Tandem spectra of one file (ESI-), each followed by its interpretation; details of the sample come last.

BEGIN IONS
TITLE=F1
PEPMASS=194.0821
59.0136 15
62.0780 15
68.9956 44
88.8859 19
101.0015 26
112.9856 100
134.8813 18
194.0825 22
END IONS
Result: No confident match or formula. tR 212 s. Collision energy 40.

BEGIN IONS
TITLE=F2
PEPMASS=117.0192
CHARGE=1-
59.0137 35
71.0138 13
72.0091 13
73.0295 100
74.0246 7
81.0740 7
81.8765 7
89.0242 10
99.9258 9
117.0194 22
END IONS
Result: The ion is C4H5O4-. (p = 1.00). tR 304 s. Collision energy 40.
Annotated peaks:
m/z 59.0137 C2H3O2- (loss of C2H2O2)
m/z 71.0138 C3H3O2- (loss of CH2O2)
m/z 73.0295 C3H5O2- (loss of CO2)
m/z 89.0242 C3H5O3- (loss of CO)
m/z 117.0194 C4H5O4- (precursor)

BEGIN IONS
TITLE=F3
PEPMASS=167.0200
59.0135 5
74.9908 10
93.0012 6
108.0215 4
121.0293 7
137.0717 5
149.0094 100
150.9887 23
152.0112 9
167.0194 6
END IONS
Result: No annotation. tR 216 s. Collision energy 40.

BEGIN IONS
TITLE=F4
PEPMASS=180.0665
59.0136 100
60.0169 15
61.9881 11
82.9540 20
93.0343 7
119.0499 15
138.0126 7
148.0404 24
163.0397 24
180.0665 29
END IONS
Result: No confident match or formula. tR 235 s. Collision energy 40.

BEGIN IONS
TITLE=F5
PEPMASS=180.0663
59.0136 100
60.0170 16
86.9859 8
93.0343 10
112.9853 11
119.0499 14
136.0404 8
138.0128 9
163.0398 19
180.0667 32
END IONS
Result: Unknown. tR 208 s. Collision energy 40.

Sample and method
Species named by the depositors: Homo sapiens
Acquired on: Thermo Q Exactive Plus Orbitrap
Run details: chromatography: HILIC; Water''s Xbridge amide (100 x 3mm, 3.5 um); material: Brain
Project: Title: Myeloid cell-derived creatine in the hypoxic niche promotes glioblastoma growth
